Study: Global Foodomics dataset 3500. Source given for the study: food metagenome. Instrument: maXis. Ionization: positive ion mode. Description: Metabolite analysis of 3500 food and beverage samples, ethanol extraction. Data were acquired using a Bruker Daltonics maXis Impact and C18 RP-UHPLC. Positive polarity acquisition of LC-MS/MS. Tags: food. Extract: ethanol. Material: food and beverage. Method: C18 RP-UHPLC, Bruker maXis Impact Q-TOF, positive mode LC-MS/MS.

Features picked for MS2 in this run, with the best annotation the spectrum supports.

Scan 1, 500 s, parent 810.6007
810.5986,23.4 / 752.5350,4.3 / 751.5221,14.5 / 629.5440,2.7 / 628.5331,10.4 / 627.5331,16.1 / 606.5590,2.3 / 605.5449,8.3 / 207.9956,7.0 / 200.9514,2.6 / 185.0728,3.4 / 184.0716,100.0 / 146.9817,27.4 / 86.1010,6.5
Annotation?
The ion is C44H86NNaO8P+. Class: Glycerophospholipids.
Peak formulas, by exact mass: 146.9817 C2H5NaO4P+; 751.5221 C41H77NaO8P+; 810.5986 C44H86NNaO8P+ (precursor)

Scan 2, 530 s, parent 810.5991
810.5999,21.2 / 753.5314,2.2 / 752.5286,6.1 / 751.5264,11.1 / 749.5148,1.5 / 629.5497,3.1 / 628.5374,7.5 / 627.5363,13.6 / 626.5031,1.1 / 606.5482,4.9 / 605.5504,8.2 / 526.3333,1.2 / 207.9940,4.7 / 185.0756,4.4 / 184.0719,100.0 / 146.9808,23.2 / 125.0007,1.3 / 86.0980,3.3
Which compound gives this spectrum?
The ion is C44H86NNaO8P+. Class: Glycerophospholipids.
Peak formulas, by exact mass: 146.9808 C2H5NaO4P+; 751.5264 C41H77NaO8P+; 810.5999 C44H86NNaO8P+ (precursor)

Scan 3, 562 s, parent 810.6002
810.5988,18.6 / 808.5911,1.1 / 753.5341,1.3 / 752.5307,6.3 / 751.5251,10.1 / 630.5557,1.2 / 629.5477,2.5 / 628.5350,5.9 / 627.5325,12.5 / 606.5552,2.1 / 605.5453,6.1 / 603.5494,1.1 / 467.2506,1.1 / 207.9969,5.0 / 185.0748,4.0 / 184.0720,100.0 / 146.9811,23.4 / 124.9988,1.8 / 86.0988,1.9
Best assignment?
The ion is C44H86NNaO8P+. Class: Glycerophospholipids.
Peak formulas, by exact mass: 146.9811 C2H5NaO4P+; 751.5251 C41H77NaO8P+; 810.5988 C44H86NNaO8P+ (precursor)

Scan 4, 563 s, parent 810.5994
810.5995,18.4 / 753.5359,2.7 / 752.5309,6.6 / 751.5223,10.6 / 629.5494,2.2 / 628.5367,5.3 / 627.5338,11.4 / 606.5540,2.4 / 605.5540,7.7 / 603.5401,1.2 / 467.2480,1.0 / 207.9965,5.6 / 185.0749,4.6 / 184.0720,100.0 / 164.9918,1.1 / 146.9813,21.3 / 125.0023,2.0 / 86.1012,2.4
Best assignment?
The ion is C44H86NNaO8P+. Class: Glycerophospholipids.
Peak formulas, by exact mass: 146.9813 C2H5NaO4P+; 751.5223 C41H77NaO8P+; 810.5995 C44H86NNaO8P+ (precursor)

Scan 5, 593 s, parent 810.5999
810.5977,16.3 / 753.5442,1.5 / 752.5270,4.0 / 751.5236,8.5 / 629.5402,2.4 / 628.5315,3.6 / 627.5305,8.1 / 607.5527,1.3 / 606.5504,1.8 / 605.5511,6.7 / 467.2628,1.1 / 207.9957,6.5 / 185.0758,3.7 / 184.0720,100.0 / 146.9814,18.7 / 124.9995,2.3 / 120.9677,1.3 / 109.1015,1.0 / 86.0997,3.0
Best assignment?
The ion is C44H86NNaO8P+. Class: Glycerophospholipids.
Peak formulas, by exact mass: 146.9814 C2H5NaO4P+; 751.5236 C41H77NaO8P+; 810.5977 C44H86NNaO8P+ (precursor)

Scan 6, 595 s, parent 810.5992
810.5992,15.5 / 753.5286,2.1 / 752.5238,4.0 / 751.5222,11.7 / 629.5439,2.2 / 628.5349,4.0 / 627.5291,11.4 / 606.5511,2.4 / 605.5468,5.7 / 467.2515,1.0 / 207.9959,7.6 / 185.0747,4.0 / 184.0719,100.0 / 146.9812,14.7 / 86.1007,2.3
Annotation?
The ion is C44H86NNaO8P+. Class: Glycerophospholipids.
Peak formulas, by exact mass: 146.9812 C2H5NaO4P+; 751.5222 C41H77NaO8P+; 810.5992 C44H86NNaO8P+ (precursor)

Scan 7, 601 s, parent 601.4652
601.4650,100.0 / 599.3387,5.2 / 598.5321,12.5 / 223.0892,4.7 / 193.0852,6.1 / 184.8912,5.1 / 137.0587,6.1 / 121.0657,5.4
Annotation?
No annotation.

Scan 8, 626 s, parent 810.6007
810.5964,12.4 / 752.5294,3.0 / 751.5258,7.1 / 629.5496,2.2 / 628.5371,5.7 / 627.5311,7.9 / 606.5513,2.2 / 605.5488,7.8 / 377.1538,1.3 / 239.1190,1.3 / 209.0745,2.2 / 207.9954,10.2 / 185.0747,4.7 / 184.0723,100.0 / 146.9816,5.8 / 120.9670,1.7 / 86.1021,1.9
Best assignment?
The ion is C44H86NNaO8P+. Class: Glycerophospholipids.
Peak formulas, by exact mass: 146.9816 C2H5NaO4P+; 751.5258 C41H77NaO8P+; 810.5964 C44H86NNaO8P+ (precursor)

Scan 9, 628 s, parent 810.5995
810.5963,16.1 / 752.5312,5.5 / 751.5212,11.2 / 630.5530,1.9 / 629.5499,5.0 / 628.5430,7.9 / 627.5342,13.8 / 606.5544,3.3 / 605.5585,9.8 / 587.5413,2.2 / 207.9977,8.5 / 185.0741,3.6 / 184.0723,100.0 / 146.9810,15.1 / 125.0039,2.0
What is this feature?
The ion is C44H86NNaO8P+. Class: Glycerophospholipids.
Peak formulas, by exact mass: 146.9810 C2H5NaO4P+; 207.9977 C3H8NNaO6P+; 751.5212 C41H77NaO8P+; 810.5963 C44H86NNaO8P+ (precursor)
